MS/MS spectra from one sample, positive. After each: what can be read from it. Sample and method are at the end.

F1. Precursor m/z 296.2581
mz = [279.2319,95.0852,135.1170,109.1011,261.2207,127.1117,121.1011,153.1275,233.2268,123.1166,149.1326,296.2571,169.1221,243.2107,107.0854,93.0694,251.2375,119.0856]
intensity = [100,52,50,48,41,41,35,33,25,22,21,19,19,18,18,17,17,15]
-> Composition C18H34NO2+; not identified further. RT 8.7 min.
Peak formulas, by exact mass: 296.2571: precursor; 279.2319: C18H31O2+; 261.2207: C18H29O+; 251.2375: C17H31O+; 243.2107: C18H27+; 233.2268: C17H29+; 169.1221: C10H17O2+; 153.1275: C10H17O+; 149.1326: C11H17+; 135.1170: C10H15+; 127.1117: C8H15O+; 123.1166: C9H15+; 121.1011: C9H13+; 119.0856: C9H11+; 109.1011: C8H13+; 107.0854: C8H11+; 95.0852: C7H11+; 93.0694: C7H9+

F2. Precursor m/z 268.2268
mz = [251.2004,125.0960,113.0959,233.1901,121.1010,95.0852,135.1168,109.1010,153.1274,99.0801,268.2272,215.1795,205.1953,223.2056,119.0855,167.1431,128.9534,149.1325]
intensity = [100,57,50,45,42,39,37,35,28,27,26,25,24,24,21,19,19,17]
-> Composition C16H30NO2+; not identified further. RT 8.9 min.
Peak formulas, by exact mass: 268.2272: precursor; 251.2004: C16H27O2+; 233.1901: C16H25O+; 223.2056: C15H27O+; 215.1795: C16H23+; 205.1953: C15H25+; 167.1431: C11H19O+; 153.1274: C10H17O+; 149.1325: C11H17+; 135.1168: C10H15+; 125.0960: C8H13O+; 121.1010: C9H13+; 119.0855: C9H11+; 113.0959: C7H13O+; 109.1010: C8H13+; 99.0801: C6H11O+; 95.0852: C7H11+

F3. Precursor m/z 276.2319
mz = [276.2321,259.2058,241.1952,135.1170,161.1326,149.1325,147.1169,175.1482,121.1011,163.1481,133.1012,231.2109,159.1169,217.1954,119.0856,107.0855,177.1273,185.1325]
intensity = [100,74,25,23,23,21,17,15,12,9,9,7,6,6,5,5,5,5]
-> Composition C18H30NO+; not identified further. RT 8.9 min.
Peak formulas, by exact mass: 276.2321: precursor; 259.2058: C18H27O+; 241.1952: C18H25+; 231.2109: C17H27+; 217.1954: C16H25+; 177.1273: C12H17O+; 175.1482: C13H19+; 163.1481: C12H19+; 161.1326: C12H17+; 159.1169: C12H15+; 149.1325: C11H17+; 147.1169: C11H15+; 135.1170: C10H15+; 133.1012: C10H13+; 121.1011: C9H13+; 119.0856: C9H11+; 107.0855: C8H11+

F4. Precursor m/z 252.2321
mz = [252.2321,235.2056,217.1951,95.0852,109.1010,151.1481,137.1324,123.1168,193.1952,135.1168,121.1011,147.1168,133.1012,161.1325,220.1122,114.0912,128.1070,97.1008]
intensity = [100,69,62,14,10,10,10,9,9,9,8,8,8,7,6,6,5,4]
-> Composition C16H30NO+; not identified further. Class: Fatty Acyls. RT 9.1 min.
Peak formulas, by exact mass: 252.2321: precursor; 235.2056: C16H27O+; 217.1951: C16H25+; 193.1952: C14H25+; 151.1481: C11H19+; 137.1324: C10H17+; 135.1168: C10H15+; 133.1012: C10H13+; 128.1070: C7H14NO+; 123.1168: C9H15+; 121.1011: C9H13+; 114.0912: C6H12NO+; 109.1010: C8H13+; 97.1008: C7H13+; 95.0852: C7H11+

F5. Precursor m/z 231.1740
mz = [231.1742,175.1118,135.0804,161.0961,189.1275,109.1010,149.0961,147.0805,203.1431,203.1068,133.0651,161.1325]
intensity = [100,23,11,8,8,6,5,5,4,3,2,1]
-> Composition C16H23O+; not identified further. RT 9.4 min.
Peak formulas, by exact mass: 231.1742: precursor; 203.1431: C14H19O+; 189.1275: C13H17O+; 175.1118: C12H15O+; 161.1325: C12H17+; 161.0961: C11H13O+; 149.0961: C10H13O+; 147.0805: C10H11O+; 135.0804: C9H11O+; 133.0651: C9H9O+; 109.1010: C8H13+

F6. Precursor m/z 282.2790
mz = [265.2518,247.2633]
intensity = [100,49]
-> Composition C18H36NO+; not identified further. RT 9.6 min.
Peak formulas, by exact mass: 265.2518: C18H33O+

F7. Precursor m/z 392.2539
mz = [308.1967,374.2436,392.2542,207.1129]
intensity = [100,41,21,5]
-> C21H34N3O4+; most likely C21H33N3O4 as [M+H]+. No structure assigned. Class: Benzene and substituted derivatives. RT 9.7 min.
Peak formulas, by exact mass: 392.2542: precursor; 374.2436: C21H32N3O3+; 308.1967: C16H26N3O3+; 207.1129: C11H15N2O2+
Structure candidates for C21H33N3O4 [M+H]+, most likely first: CC(C)(C)C(=O)Nc1cc(NC(=O)C(C)(C)C)c(O)c(NC(=O)C(C)(C)C)c1 (in silico), p=0.04; CC(C)CC(=O)Nc1cc(NC(=O)CC(C)C)c(O)c(NC(=O)CC(C)C)c1 (in silico), p=0.04; CCCCC(=O)Nc1cc(NC(=O)CCCC)c(O)c(NC(=O)CCCC)c1 (in silico), p=0.03; other, p=0.89

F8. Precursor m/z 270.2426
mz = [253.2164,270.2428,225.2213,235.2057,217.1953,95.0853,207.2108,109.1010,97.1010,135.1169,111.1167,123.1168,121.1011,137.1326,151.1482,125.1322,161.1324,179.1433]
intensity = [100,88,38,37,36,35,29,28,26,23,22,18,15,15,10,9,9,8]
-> Composition C16H32NO2+; not identified further. RT 9.7 min.
Peak formulas, by exact mass: 270.2428: precursor; 253.2164: C16H29O2+; 235.2057: C16H27O+; 225.2213: C15H29O+; 217.1953: C16H25+; 207.2108: C15H27+; 151.1482: C11H19+; 137.1326: C10H17+; 135.1169: C10H15+; 125.1322: C9H17+; 123.1168: C9H15+; 121.1011: C9H13+; 111.1167: C8H15+; 109.1010: C8H13+; 97.1010: C7H13+; 95.0853: C7H11+

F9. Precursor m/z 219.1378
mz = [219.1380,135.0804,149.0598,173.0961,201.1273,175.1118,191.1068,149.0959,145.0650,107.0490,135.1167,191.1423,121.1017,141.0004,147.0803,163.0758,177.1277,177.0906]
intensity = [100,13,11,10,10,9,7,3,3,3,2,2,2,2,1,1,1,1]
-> Composition C14H19O2+; not identified further. RT 9.8 min.
Peak formulas, by exact mass: 219.1380: precursor; 201.1273: C14H17O+; 191.1423: C13H19O+; 191.1068: C12H15O2+; 177.1277: C12H17O+; 177.0906: C11H13O2+; 175.1118: C12H15O+; 173.0961: C12H13O+; 163.0758: C10H11O2+; 149.0959: C10H13O+; 149.0598: C9H9O2+; 147.0803: C10H11O+; 145.0650: C10H9O+; 135.1167: C10H15+; 135.0804: C9H11O+; 121.1017: C9H13+; 107.0490: C7H7O+

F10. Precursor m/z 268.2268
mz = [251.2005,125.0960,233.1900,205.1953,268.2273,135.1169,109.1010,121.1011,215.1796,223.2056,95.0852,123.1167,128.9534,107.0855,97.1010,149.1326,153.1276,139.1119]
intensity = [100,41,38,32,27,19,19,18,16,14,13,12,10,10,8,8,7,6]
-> Composition C16H30NO2+; not identified further. RT 9.9 min.
Peak formulas, by exact mass: 268.2273: precursor; 251.2005: C16H27O2+; 233.1900: C16H25O+; 223.2056: C15H27O+; 215.1796: C16H23+; 205.1953: C15H25+; 153.1276: C10H17O+; 149.1326: C11H17+; 139.1119: C9H15O+; 135.1169: C10H15+; 125.0960: C8H13O+; 123.1167: C9H15+; 121.1011: C9H13+; 109.1010: C8H13+; 107.0855: C8H11+; 97.1010: C7H13+; 95.0852: C7H11+

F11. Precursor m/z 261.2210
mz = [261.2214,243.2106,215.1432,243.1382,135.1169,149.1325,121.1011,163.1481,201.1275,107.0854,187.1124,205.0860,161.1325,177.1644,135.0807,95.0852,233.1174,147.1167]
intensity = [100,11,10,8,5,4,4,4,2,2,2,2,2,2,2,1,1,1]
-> Composition C18H29O+; not identified further. RT 10.0 min.
Peak formulas, by exact mass: 261.2214: precursor; 243.2106: C18H27+; 177.1644: C13H21+; 163.1481: C12H19+; 161.1325: C12H17+; 149.1325: C11H17+; 147.1167: C11H15+; 135.1169: C10H15+; 135.0807: C9H11O+; 121.1011: C9H13+; 107.0854: C8H11+; 95.0852: C7H11+

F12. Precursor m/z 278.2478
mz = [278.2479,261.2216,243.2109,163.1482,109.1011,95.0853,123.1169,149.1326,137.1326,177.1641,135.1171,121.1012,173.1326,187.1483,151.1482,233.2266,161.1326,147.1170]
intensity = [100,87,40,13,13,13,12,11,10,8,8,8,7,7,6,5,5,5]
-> Composition C18H32NO+; not identified further. RT 10.0 min.
Peak formulas, by exact mass: 278.2479: precursor; 261.2216: C18H29O+; 243.2109: C18H27+; 233.2266: C17H29+; 177.1641: C13H21+; 163.1482: C12H19+; 161.1326: C12H17+; 151.1482: C11H19+; 149.1326: C11H17+; 147.1170: C11H15+; 137.1326: C10H17+; 135.1171: C10H15+; 123.1169: C9H15+; 121.1012: C9H13+; 109.1011: C8H13+; 95.0853: C7H11+

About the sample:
Sample origin: Homo sapiens
Instrument: LTQ Orbitrap Velos
Study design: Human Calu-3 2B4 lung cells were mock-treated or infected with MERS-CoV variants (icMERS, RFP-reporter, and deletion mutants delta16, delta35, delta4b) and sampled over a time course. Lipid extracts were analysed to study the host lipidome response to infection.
Method: lipidomics, positive mode
Time: 7 hours
Treatment: icMERS-CoV infection
Material: Calu-3 2B4 cells
Project: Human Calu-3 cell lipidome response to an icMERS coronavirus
